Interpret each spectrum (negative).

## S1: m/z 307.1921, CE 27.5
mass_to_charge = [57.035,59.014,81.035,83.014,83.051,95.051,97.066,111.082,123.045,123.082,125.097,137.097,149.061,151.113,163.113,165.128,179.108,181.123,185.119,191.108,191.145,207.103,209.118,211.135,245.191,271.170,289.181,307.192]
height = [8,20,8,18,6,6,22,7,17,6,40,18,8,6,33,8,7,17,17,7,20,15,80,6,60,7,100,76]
ann = ["C3H5O-","C2H3O2-","C5H5O-","C4H3O2-","C5H7O-","C6H7O-","C6H9O-","C7H11O-","C7H7O2-","C8H11O-","C8H13O-","C9H13O-","C9H9O2-","C10H15O-","C11H15O-","C11H17O-","C11H15O2-","C11H17O2-","C10H17O3-","C12H15O2-","C13H19O-","C12H15O3-","C12H17O3-","C12H19O3-","C17H25O-","C18H23O2-","C18H25O3-","C18H27O4- precursor"]
C18H27O4-; most likely C18H28O4 as [M-H]-. No structure assigned.

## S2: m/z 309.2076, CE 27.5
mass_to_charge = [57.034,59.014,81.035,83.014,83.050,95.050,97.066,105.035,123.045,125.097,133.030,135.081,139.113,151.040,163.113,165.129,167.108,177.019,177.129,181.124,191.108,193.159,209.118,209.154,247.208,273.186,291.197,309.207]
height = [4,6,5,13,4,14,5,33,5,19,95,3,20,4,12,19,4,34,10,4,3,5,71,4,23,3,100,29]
ann = ["","C2H3O2-","C5H5O-","C4H3O2-","","C6H7O-","C6H9O-","C7H5O-","C7H7O2-","C8H13O-","C8H5O2-","","C9H15O-","","C11H15O-","C11H17O-","C10H15O2-","","C12H17O-","C11H17O2-","","C13H21O-","C12H17O3-","","C17H27O-","","C18H27O3-","C18H29O4- precursor"]
The ion is C18H29O4-.

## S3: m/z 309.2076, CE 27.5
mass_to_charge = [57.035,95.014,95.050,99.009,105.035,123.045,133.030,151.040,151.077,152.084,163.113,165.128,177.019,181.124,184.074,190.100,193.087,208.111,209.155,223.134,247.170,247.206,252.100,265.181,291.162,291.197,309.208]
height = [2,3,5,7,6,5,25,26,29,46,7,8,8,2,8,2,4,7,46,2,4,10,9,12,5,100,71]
ann = ["","","C6H7O-","C4H3O3-","C7H5O-","C7H7O2-","C8H5O2-","C8H7O3-","C9H11O2-","C9H12O2-•","C11H15O-","C11H17O-","","","","","C11H13O3-","","C13H21O2-","","C16H23O2-","C17H27O-","","C16H25O3-","","C18H27O3-","C18H29O4- precursor"]
The ion is C18H29O4-.

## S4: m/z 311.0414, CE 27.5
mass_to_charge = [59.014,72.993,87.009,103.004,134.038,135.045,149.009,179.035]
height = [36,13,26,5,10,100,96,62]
ann = ["C2H3O2- acetate or sugar cross-ring ion","C2HO3-","C3H3O3-","C3H3O4-","C8H6O2-•","C8H7O2-","C4H5O6-","C9H7O4- caffeate"]
Level 2: caftaric acid | C13H12O9 | [M-H]- | O=C(C=Cc1ccc(O)c(O)c1)OC(C(=O)O)C(O)C(=O)O.

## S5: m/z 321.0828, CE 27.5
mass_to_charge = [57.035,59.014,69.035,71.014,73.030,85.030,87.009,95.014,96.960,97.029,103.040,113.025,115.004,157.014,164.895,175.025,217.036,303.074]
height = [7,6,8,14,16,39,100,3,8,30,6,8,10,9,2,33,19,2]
ann = ["C3H5O-","C2H3O2-","C4H5O-","C3H3O2-","C3H5O2-","C4H5O2-","C3H3O3-","","","C5H5O2-","C4H7O3-","C5H5O3-","C4H3O4-","C6H5O5-","","C6H7O6-","C8H9O7-",""]
C12H17O10-; most likely C12H18O10 as [M-H]-. No structure assigned.
Chance of each structure for C12H18O10 [M-H]-: 18% Lepidimoic acid, CC1OC(O)C(OC2OC(C(=O)O)=CC(O)C2O)C(O)C1O; 6% CC(O)C(O)C(O)C(C=O)OC1OC(C(=O)O)=CC(O)C1O; 6% CC(O)C1OC(O)C(OC2OC(C(=O)O)=CC(O)C2O)C1O; 3% O=C1OC(C(O)CO)C(O)=C1OC1OC(CO)C(O)CC1O; 67% none of these

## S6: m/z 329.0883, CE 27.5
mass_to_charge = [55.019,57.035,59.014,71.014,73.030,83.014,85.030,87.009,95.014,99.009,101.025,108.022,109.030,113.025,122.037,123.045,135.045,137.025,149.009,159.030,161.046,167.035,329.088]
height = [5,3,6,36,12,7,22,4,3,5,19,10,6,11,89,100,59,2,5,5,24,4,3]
ann = ["C3H3O-","","C2H3O2-","C3H3O2-","C3H5O2-","C4H3O2-","C4H5O2-","C3H3O3-","","C4H3O3-","C4H5O3-","C6H4O2-•","C6H5O2-","C5H5O3-","C7H6O2-•","C7H7O2-","C8H7O2-","","C4H5O6-","C6H7O5-","C6H9O5-","","C14H17O9- precursor"]
C14H17O9-; most likely C14H18O9 as [M-H]-. No structure assigned. Class: Organooxygen compounds.

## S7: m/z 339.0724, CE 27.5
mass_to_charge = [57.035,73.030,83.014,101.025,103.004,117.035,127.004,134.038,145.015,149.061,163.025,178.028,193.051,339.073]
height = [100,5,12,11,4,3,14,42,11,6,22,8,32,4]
ann = ["C3H5O-","C3H5O2-","C4H3O2-","C4H5O3-","C3H3O4-","","C5H3O4-","C8H6O2-•","C5H5O5-","C9H9O2-","C5H7O6-","","C10H9O4-","C15H15O9- precursor"]
C15H15O9-; most likely C15H16O9 as [M-H]-. No structure assigned.
Chance of each structure for C15H16O9 [M-H]-: 18% COc1cc(C=CC(=O)OCC(O)(CC(=O)O)C(=O)O)ccc1O (in silico); 6% COc1cc(C=CC(=O)OC(C(=O)O)C(O)CC(=O)O)ccc1O (in silico); 76% none of these

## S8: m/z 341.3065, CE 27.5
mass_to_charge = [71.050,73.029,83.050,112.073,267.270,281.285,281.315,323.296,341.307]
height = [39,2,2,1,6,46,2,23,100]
ann = ["C4H7O-","C3H5O2-","","","C18H35O-","C19H37O-","","C21H39O2-","C21H41O3- precursor"]
The ion is C21H41O3-.

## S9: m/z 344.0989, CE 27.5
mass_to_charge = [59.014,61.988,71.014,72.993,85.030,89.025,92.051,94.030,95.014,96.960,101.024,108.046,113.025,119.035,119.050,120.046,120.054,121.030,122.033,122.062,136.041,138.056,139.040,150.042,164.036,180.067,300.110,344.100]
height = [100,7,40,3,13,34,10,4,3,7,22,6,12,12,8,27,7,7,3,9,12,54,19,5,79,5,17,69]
ann = ["C2H3O2-","","C3H3O2-","","C4H5O2-","C3H5O3-","C6H6N-","C5H4NO-","","","C4H5O3-","C6H6NO-","C5H5O3-","C4H7O4-","C8H7O-","C7H6NO-","","C7H5O2-","","C7H8NO-","C7H6NO2-","C7H8NO2-","C7H7O3-","C4H8NO5-","C8H6NO3-","C9H10NO3-","C13H18NO7-","C14H18NO9- precursor"]
C14H18NO9-; most likely C14H19NO9 as [M-H]-. No structure assigned.
Chance of each structure for C14H19NO9 [M-H]-: 12% Cc1ncc(COC2OC(CO)C(O)C(O)C2O)c(C(=O)O)c1O (in silico); 88% none of these

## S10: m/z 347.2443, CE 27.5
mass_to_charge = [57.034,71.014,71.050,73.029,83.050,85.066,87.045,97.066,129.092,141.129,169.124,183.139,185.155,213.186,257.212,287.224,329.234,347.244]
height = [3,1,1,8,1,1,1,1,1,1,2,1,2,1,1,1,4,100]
ann = ["C3H5O-","C3H3O2-","C4H7O-","C3H5O2-","C5H7O-","C5H9O-","C4H7O2-","C6H9O-","C7H13O2-","C9H17O-","C10H17O2-","C11H19O2-","C11H21O2-","C13H25O2-","C15H29O3-","C16H31O4-","C18H33O5-","C18H35O6- precursor"]
C18H35O6-; most likely C18H36O6 as [M-H]-. No structure assigned.

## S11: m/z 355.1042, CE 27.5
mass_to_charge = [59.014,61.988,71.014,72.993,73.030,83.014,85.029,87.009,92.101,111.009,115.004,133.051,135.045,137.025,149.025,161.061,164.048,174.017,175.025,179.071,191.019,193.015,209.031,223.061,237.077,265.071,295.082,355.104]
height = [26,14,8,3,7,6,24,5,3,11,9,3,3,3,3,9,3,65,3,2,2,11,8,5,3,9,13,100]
ann = ["C2H3O2-","","C3H3O2-","C2HO3-","C3H5O2-","C4H3O2-","C4H5O2-","C3H3O3-","","C5H3O3-","C4H3O4-","C5H9O4-","C8H7O2-","C7H5O3-","C8H5O3-","C10H9O2-","","C6H6O6-•","C6H7O6-","","","C9H5O5-","C6H9O8-","C11H11O5-","C12H13O5-","C13H13O6-","C14H15O7-","C16H19O9- precursor"]
The ion is C16H19O9-.

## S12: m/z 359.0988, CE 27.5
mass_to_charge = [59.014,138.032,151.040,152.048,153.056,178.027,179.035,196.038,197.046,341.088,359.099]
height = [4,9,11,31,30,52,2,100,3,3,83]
ann = ["","","C8H7O3-","C8H8O3-•","C8H9O3-","C9H6O4-•","","C9H8O5-•","","","C15H19O10- precursor"]
C15H19O10-; most likely C15H20O10 as [M-H]-. No structure assigned.

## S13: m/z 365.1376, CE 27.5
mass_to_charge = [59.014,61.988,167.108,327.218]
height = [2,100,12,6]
Unknown.

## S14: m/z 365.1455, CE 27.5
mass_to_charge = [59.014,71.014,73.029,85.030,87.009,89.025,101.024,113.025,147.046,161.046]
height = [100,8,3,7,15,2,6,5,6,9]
ann = ["C2H3O2-","C3H3O2-","","C4H5O2-","C3H3O3-","","C4H5O3-","C5H5O3-","C9H7O2-","C6H9O5-"]
The ion is C15H25O10-.

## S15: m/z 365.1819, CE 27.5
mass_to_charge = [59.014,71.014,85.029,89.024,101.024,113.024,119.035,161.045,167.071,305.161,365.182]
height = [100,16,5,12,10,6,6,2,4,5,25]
ann = ["C2H3O2-","C3H3O2-","C4H5O2-","C3H5O3-","C4H5O3-","C5H5O3-","C4H7O4-","","C9H11O3-","C14H25O7-","C16H29O9- precursor"]
The ion is C16H29O9-. Class: Fatty Acyls.

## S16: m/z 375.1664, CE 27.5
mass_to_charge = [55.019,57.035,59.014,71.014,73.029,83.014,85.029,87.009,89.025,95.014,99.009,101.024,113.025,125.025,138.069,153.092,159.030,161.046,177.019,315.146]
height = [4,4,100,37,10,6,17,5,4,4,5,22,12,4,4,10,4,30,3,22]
ann = ["C3H3O-","","C2H3O2-","C3H3O2-","C3H5O2-","C4H3O2-","C4H5O2-","C3H3O3-","","C5H3O2-","C4H3O3-","C4H5O3-","C5H5O3-","C6H5O3-","","C9H13O2-","","C6H9O5-","","C15H23O7-"]
The ion is C17H27O9-.

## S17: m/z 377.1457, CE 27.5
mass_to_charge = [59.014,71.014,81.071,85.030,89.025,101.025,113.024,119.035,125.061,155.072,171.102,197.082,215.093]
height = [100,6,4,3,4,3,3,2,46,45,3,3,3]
ann = ["C2H3O2-","C3H3O2-","","","","","","","C7H9O2-","C8H11O3-","","",""]
The ion is C16H25O10-.

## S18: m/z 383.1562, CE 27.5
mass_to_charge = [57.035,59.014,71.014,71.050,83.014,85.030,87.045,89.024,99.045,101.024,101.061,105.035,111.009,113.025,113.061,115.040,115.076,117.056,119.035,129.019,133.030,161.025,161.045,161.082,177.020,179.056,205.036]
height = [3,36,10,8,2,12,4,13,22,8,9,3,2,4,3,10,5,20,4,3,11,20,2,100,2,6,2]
ann = ["","C2H3O2-","C3H3O2-","C4H7O-","","C4H5O2-","C4H7O2-","C3H5O3-","C5H7O2-","C4H5O3-","C5H9O2-","","","","","C5H7O3-","C6H11O2-","C5H9O3-","C4H7O4-","","C8H5O2-","C9H5O3-","","C7H13O4-","","C6H11O6-",""]
The ion is C15H27O11-.

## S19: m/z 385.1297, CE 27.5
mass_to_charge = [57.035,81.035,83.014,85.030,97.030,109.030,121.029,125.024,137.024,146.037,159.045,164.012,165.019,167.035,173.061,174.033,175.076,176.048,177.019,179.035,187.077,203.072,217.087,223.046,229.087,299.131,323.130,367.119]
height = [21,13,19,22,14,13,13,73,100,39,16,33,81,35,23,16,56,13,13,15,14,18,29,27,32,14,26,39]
ann = ["C3H5O-","C5H5O-","C4H3O2-","C4H5O2-","C5H5O2-","C6H5O2-","C7H5O2-","C6H5O3-","C7H5O3-","C9H6O2-•","C10H7O2-","","C8H5O4-","C8H7O4-","C11H9O2-","C10H6O3-•","C11H11O2-","C10H8O3-•","C9H5O4-","C9H7O4-","C12H11O2-","C12H11O3-","C13H13O3-","","C14H13O3-","","C20H19O4-","C21H19O6-"]
C21H21O7-; most likely C21H22O7 as [M-H]-. No structure assigned.

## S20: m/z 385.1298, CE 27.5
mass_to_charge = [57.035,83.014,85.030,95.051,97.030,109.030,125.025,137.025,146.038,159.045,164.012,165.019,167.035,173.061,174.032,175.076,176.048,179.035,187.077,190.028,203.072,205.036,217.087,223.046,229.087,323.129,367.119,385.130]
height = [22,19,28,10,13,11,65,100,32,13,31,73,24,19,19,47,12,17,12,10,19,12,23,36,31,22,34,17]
ann = ["C3H5O-","C4H3O2-","C4H5O2-","C6H7O-","C5H5O2-","C6H5O2-","C6H5O3-","C7H5O3-","C9H6O2-•","C10H7O2-","","C8H5O4-","C8H7O4-","C11H9O2-","C10H6O3-•","C11H11O2-","C10H8O3-•","C9H7O4-","C12H11O2-","","C12H11O3-","C7H9O7-","C13H13O3-","","C14H13O3-","C20H19O4-","C21H19O6-","C21H21O7- precursor"]
C21H21O7-; most likely C21H22O7 as [M-H]-. No structure assigned.

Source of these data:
Organism listed for the study: Cercis glabra
MS platform: Q Exactive
Title: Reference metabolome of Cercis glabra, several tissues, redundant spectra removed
